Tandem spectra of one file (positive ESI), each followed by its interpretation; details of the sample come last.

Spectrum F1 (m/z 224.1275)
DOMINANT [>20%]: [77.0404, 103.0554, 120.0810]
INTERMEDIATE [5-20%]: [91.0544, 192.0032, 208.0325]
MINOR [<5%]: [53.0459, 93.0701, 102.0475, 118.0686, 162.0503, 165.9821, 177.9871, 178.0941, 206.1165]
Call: Composition C12H18NO3+; not identified further. Confidence 1.00. It comes off at 3.9 min.
Peak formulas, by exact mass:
91.0544 C7H7+
93.0701 C7H9+
103.0554 C8H7+
120.0810 C8H10N+

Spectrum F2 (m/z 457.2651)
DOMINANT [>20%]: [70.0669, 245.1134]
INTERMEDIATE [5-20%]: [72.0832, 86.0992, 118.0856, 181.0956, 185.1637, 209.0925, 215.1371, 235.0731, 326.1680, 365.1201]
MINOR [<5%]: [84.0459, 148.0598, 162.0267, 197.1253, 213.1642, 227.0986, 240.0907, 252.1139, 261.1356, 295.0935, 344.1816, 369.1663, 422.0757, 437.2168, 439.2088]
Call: Likely formula C21H36N4O7 ([M+H]+, ion C21H37N4O7+). Confidence 0.96. It comes off at 3.9 min.
Peak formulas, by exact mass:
197.1253 C5H17N4O4+
209.0925 C10H13N2O3+
235.0731 C11H11N2O4+
245.1134 C10H17N2O5+
344.1816 C15H26N3O6+

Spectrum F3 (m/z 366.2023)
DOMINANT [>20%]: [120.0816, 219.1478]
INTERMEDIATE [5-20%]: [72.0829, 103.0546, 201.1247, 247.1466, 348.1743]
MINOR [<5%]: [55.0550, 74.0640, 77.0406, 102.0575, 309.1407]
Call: Likely formula C18H27N3O5 ([M+H]+, ion C18H28N3O5+). Class: Polypeptides. Confidence 0.98. It comes off at 3.9 min.
Structure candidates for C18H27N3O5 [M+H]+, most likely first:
Phe-Val-Thr, CC(C)C(NC(=O)C(N)Cc1ccccc1)C(=O)NC(C(=O)O)C(C)O 0.21
Val-Phe-Thr, CC(C)C(N)C(=O)NC(Cc1ccccc1)C(=O)NC(C(=O)O)C(C)O 0.06
not listed 0.73
Peak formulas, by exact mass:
103.0546 C8H7+
120.0816 C8H10N+
201.1247 C9H17N2O3+
247.1466 C14H19N2O2+

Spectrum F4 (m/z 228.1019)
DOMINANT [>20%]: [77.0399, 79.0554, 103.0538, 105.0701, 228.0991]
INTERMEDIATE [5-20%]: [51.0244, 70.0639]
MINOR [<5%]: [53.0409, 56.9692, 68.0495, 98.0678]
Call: Best ion formula, uncertain: C14H14NO2+. Confidence 0.69. It comes off at 4.1 min.
Peak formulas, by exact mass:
68.0495 C4H6N+
77.0399 C6H5+
79.0554 C6H7+
103.0538 C8H7+
105.0701 C8H9+

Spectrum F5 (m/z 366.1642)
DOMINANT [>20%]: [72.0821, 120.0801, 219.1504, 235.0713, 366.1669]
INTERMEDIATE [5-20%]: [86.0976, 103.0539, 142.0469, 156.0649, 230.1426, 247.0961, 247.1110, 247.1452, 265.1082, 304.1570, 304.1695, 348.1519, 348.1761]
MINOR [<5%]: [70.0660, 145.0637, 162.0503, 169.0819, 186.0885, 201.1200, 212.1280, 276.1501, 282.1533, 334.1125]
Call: Composition C15H25N3NaO6+; not identified further. This ion alone may not settle the call. Confidence 0.97. It comes off at 3.8 min.
Peak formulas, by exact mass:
70.0660 C4H8N+
72.0821 C4H10N+
86.0976 C5H12N+
103.0539 C8H7+
120.0801 C8H10N+
156.0649 C7H10NO3+
162.0503 C4H8N3O4+
169.0819 C4H13N2O5+
212.1280 C11H18NO3+
219.1504 C13H19N2O+
235.0713 C9H12N2NaO4+
247.1452 C14H19N2O2+
265.1082 C14H17O5+
348.1519 C15H23N3NaO5+ (loss of H2O)
366.1669 C15H25N3NaO6+ precursor

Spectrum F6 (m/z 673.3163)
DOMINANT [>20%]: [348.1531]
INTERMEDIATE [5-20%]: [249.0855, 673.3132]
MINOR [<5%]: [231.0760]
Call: Composition C30H46N6NaO10+; not identified further. This ion alone may not settle the call. Confidence 0.98. It comes off at 4.0 min.

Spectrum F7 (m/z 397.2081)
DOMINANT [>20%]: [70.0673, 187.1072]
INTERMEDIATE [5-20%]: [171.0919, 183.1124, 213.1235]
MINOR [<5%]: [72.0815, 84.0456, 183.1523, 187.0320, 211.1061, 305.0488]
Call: Likely formula C18H28N4O6 ([M+H]+, ion C18H29N4O6+). Class: Polypeptides. Confidence 0.95. It comes off at 4.3 min.
Structure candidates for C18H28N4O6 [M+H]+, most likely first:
CC(NC(=O)C1CCCN1C(=O)C(NC(=O)C1CCC(=O)N1)C(C)C)C(=O)O (in silico) 0.17
not listed 0.83
Peak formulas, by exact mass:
171.0919 C11H11N2+
183.1124 C9H15N2O2+
187.1072 C8H15N2O3+
213.1235 C10H17N2O3+

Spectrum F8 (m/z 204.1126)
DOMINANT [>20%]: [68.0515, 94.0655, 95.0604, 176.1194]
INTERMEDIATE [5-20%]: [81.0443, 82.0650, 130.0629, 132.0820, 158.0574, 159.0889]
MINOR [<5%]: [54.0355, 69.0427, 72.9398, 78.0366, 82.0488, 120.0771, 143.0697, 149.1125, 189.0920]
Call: Likely formula C11H13N3O ([M+H]+, ion C11H14N3O+). Confidence 0.92. It comes off at 4.0 min.
Peak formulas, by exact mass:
81.0443 C4H5N2+
82.0650 C5H8N+
94.0655 C6H8N+
95.0604 C5H7N2+
132.0820 C9H10N+ (loss of C2H4N2O)
176.1194 C10H14N3+ (loss of CO)

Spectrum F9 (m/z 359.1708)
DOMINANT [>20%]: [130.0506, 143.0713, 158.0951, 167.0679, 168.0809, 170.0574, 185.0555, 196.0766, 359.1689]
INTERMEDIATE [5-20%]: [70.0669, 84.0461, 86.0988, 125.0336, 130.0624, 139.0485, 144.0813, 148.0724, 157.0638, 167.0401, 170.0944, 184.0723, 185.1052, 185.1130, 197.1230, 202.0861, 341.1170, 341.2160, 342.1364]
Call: Likely formula C18H22N4O4 ([M+H]+, ion C18H23N4O4+). Class: Carboxylic acids and derivatives. Confidence 0.93. It comes off at 3.9 min.
Structure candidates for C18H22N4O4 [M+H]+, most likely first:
CC1NC(C(=O)NC(CCC(N)=O)C(=O)O)Cc2c1[nH]c1ccccc21 (in silico) 0.18
not listed 0.82
Peak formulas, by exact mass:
130.0506 C5H8NO3+
130.0624 C4H8N3O2+
143.0713 C7H11O3+
144.0813 C10H10N+
148.0724 C4H10N3O3+
168.0809 C12H10N+
170.0574 C6H8N3O3+
184.0723 C7H10N3O3+
185.0555 C7H9N2O4+
196.0766 C13H10NO+
202.0861 C12H12NO2+
359.1689 C18H23N4O4+ precursor

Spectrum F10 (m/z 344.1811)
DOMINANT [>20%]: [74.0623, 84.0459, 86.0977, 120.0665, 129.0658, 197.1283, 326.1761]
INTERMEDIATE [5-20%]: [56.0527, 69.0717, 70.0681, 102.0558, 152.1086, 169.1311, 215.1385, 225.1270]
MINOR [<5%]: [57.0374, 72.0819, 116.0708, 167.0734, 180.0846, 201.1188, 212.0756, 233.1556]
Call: Composition C15H26N3O6+; not identified further. Confidence 1.00. It comes off at 3.8 min.
Peak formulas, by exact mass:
86.0977 C5H12N+
102.0558 C4H8NO2+
120.0665 C4H10NO3+
129.0658 C5H9N2O2+
197.1283 C10H17N2O2+
215.1385 C10H19N2O3+

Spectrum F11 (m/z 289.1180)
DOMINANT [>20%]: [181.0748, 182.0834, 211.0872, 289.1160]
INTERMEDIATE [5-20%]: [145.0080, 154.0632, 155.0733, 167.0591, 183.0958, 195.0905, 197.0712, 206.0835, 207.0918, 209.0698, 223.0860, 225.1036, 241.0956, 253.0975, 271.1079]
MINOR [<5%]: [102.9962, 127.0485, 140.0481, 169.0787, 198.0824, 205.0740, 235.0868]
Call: Likely formula C15H16N2O4 ([M+H]+, ion C15H17N2O4+). Confidence 0.99. It comes off at 4.0 min.
Structure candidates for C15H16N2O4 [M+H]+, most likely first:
OCC(O)C(O)C(O)c1nccc2c1[nH]c1ccccc12 (in silico) 0.15
not listed 0.85
Peak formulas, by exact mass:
154.0632 C8H10O3+•
181.0748 C9H11NO3+•
182.0834 C12H10N2+•
195.0905 C10H13NO3+•
197.0712 C12H9N2O+ (loss of C3H8O3)
207.0918 C14H11N2+ (loss of CH6O4)
211.0872 C13H11N2O+ (loss of C2H6O3)
223.0860 C14H11N2O+ (loss of CH6O3)
225.1036 C14H13N2O+ (loss of CH2O2 + H2O)
253.0975 C15H13N2O2+ (loss of 2 H2O)
271.1079 C15H15N2O3+ (loss of H2O)
289.1160 C15H17N2O4+ precursor

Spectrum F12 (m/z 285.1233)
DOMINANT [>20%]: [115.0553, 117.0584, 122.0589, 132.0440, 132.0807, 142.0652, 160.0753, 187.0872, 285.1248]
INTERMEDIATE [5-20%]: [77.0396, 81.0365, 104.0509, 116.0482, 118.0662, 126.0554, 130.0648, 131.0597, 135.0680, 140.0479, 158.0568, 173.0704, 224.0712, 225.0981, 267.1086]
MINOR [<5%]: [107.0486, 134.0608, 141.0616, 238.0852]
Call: Likely formula C16H16N2O3 ([M+H]+, ion C16H17N2O3+). Confidence 0.97. It comes off at 4.1 min.
Peak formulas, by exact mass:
77.0396 C6H5+
104.0509 C7H6N+
107.0486 C7H7O+
115.0553 C9H7+
117.0584 C8H7N+•
118.0662 C8H8N+
126.0554 C6H8NO2+
130.0648 C9H8N+
131.0597 C8H7N2+
132.0440 C8H6NO+
132.0807 C9H10N+
134.0608 C8H8NO+
135.0680 C8H9NO+•
140.0479 C7H8O3+•
142.0652 C10H8N+
160.0753 C10H10NO+
173.0704 C10H9N2O+
187.0872 C11H11N2O+ (loss of C5H6O2)
224.0712 C14H10NO2+ (loss of C2H7NO)
238.0852 C15H12NO2+ (loss of CH5NO)
285.1248 C16H17N2O3+ precursor

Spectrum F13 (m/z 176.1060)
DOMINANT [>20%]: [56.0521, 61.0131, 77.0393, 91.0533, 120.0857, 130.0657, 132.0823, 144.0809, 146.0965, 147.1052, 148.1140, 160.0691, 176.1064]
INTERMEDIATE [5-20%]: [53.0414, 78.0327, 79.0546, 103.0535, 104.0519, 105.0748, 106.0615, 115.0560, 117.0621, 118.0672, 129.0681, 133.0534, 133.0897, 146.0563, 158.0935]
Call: Composition C11H14NO+; not identified further. Possibly formed in the source. Confidence 0.97. It comes off at 3.9 min.
Peak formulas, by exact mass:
77.0393 C6H5+ (loss of C5H9NO)
79.0546 C6H7+ (loss of C5H7NO)
91.0533 C7H7+ (loss of C4H7NO)
103.0535 C8H7+ (loss of C3H7NO)
130.0657 C9H8N+ (loss of C2H6O)
132.0823 C9H10N+ (loss of C2H4O)
133.0534 C8H7NO+•
133.0897 C9H11N+•
144.0809 C10H10N+ (loss of CH4O)
146.0965 C10H12N+ (loss of CH2O)
147.1052 C10H13N+•
176.1064 C11H14NO+ precursor

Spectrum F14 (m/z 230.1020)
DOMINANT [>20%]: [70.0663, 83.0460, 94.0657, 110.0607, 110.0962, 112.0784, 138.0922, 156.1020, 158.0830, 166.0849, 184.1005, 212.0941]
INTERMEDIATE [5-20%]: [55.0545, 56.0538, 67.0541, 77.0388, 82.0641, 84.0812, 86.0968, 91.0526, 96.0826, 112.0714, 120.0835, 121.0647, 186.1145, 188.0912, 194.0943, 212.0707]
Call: Composition C10H16NO5+; not identified further. Class: Carboxylic acids and derivatives. Confidence 0.99. It comes off at 4.2 min.
Peak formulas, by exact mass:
55.0545 C4H7+
67.0541 C5H7+
70.0663 C4H8N+
77.0388 C6H5+
84.0812 C5H10N+
86.0968 C5H12N+
94.0657 C6H8N+
110.0607 C6H8NO+
110.0962 C7H12N+
121.0647 C8H9O+
138.0922 C8H12NO+ (loss of C2H4O4)
156.1020 C8H14NO2+ (loss of C2H2O3)
188.0912 C8H14NO4+ (loss of C2H2O)

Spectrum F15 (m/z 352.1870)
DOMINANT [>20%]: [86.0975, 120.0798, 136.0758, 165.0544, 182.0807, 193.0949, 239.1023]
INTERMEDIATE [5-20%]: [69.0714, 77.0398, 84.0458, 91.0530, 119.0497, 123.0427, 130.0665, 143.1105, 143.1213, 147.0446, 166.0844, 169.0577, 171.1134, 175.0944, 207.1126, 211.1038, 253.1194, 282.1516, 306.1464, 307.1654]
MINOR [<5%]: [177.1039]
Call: Likely formula C17H25N3O5 ([M+H]+, ion C17H26N3O5+). Class: Polypeptides. Confidence 0.94. It comes off at 4.1 min.
Structure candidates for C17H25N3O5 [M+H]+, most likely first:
Leu-Gly-Tyr, CC(C)CC(N)C(=O)NCC(=O)NC(Cc1ccc(O)cc1)C(=O)O 0.51
Ile-Gly-Tyr, CCC(C)C(N)C(=O)NCC(=O)NC(Cc1ccc(O)cc1)C(=O)O 0.07
Gly-Leu-Tyr, CC(C)CC(NC(=O)CN)C(=O)NC(Cc1ccc(O)cc1)C(=O)O 0.04
not listed 0.38
Peak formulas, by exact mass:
77.0398 C6H5+
84.0458 C4H6NO+
86.0975 C5H12N+
119.0497 C8H7O+
123.0427 C5H5N3O+•
130.0665 C9H8N+
136.0758 C8H10NO+
147.0446 C9H7O2+
165.0544 C9H9O3+
171.1134 C8H15N2O2+
177.1039 C10H13N2O+
182.0807 C9H12NO3+
207.1126 C11H15N2O2+
239.1023 C11H15N2O4+
253.1194 C12H17N2O4+ (loss of C5H9NO)
306.1464 C15H20N3O4+ (loss of C2H6O)
307.1654 C16H23N2O4+ (loss of CH3NO)

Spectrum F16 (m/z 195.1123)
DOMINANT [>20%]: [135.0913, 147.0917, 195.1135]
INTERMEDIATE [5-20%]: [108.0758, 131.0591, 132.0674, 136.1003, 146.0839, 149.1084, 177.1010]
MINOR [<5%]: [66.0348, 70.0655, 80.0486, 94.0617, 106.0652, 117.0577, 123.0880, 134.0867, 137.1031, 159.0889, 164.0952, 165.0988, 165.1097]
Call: Likely formula C10H14N2O2 ([M+H]+, ion C10H15N2O2+). Confidence 0.93. It comes off at 4.1 min.
Structure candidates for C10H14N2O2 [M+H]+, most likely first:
[3-(4,6-dimethylpyrimidin-2-yl)oxetan-3-yl]methanol, Cc1cc(C)nc(C2(CO)COC2)n1 0.10
not listed 0.90
Peak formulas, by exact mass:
135.0913 C8H11N2+ (loss of C2H4O2)
136.1003 C8H12N2+•
147.0917 C9H11N2+ (loss of CH4O2)
149.1084 C9H13N2+ (loss of CH2O2)
195.1135 C10H15N2O2+ precursor

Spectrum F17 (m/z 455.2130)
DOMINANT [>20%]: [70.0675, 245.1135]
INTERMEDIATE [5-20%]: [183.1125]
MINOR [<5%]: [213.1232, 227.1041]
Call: Composition C20H31N4O8+; not identified further. Confidence 0.96. It comes off at 4.2 min.
Peak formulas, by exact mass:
183.1125 C9H15N2O2+
245.1135 C10H17N2O5+

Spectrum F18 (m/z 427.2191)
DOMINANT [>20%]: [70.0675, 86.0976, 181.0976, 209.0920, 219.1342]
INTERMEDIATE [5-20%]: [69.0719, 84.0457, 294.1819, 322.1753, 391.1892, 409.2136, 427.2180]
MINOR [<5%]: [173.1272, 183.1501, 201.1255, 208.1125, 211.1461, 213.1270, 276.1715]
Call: Likely formula C19H30N4O7 ([M+H]+, ion C19H31N4O7+). Class: Polypeptides. Confidence 0.99. It comes off at 4.3 min.
Peak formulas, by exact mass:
84.0457 C4H6NO+
86.0976 C5H12N+
181.0976 C9H13N2O2+
209.0920 C10H13N2O3+
219.1342 C9H19N2O4+
294.1819 C15H24N3O3+
322.1753 C16H24N3O4+
427.2180 C19H31N4O7+ precursor

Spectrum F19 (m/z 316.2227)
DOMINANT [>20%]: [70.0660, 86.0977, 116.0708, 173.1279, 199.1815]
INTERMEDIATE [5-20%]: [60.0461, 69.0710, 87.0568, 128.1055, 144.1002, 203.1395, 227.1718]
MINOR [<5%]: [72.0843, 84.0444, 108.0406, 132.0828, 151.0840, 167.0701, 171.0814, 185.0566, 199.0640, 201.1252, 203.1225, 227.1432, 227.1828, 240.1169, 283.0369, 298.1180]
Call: Likely formula C15H29N3O4 ([M+H]+, ion C15H30N3O4+). Confidence 0.96. It comes off at 4.1 min.
Peak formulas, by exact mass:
69.0710 C5H9+
70.0660 C4H8N+
86.0977 C5H12N+
116.0708 C5H10NO2+
173.1279 C8H17N2O2+
199.1815 C11H23N2O+
203.1395 C9H19N2O3+

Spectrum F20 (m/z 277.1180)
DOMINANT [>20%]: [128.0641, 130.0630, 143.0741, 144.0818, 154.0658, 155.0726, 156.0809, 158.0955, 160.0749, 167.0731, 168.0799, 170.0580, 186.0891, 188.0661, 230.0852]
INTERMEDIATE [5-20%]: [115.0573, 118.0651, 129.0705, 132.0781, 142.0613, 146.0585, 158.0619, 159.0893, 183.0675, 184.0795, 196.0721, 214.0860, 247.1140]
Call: Composition C14H17N2O4+; not identified further. Confidence 0.94. It comes off at 4.0 min.
Peak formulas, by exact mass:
118.0651 C8H8N+
129.0705 C10H9+
143.0741 C10H9N+•
144.0818 C10H10N+
154.0658 C11H8N+
155.0726 C11H9N+•
156.0809 C11H10N+
167.0731 C12H9N+•
170.0580 C8H10O4+•
183.0675 C12H9NO+•
214.0860 C13H12NO2+ (loss of CH5NO2)

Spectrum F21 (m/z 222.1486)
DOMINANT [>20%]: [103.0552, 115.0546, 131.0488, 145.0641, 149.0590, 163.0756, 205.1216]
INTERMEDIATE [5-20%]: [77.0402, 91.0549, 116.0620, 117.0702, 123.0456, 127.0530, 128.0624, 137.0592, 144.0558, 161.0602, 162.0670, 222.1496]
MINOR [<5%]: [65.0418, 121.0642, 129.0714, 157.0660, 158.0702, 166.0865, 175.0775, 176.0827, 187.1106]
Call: Composition C13H20NO2+; not identified further. Class: Tetrahydroisoquinolines. Confidence 1.00. It comes off at 4.1 min.
Peak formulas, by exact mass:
91.0549 C7H7+
103.0552 C8H7+
115.0546 C9H7+
116.0620 C9H8+•
117.0702 C9H9+
129.0714 C10H9+ (loss of C3H11NO2)
137.0592 C8H9O2+ (loss of C5H11N)
145.0641 C10H9O+ (loss of C3H11NO)
149.0590 C9H9O2+ (loss of C4H11N)
162.0670 C10H10O2+•
163.0756 C10H11O2+ (loss of C3H9N)
205.1216 C13H17O2+ (loss of NH3)
222.1496 C13H20NO2+ precursor

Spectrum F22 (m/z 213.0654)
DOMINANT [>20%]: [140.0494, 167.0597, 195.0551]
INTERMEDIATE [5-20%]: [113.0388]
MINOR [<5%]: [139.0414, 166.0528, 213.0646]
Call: Likely formula C12H8N2O2 ([M+H]+, ion C12H9N2O2+). Confidence 0.99. It comes off at 3.9 min.
Peak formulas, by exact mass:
113.0388 C9H5+
140.0494 C10H6N+ (loss of C2H3NO2)
167.0597 C11H7N2+ (loss of CH2O2)
195.0551 C12H7N2O+ (loss of H2O)
213.0646 C12H9N2O2+ precursor

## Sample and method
Source given for the study: vinegar
Acquired on: Agilent 5977B,  TripleTOF5600
Material: commercial vinegar
Study: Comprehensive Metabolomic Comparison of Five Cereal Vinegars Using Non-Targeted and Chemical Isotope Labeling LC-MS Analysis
Keywords: GC-MS, LC-MS
MassIVE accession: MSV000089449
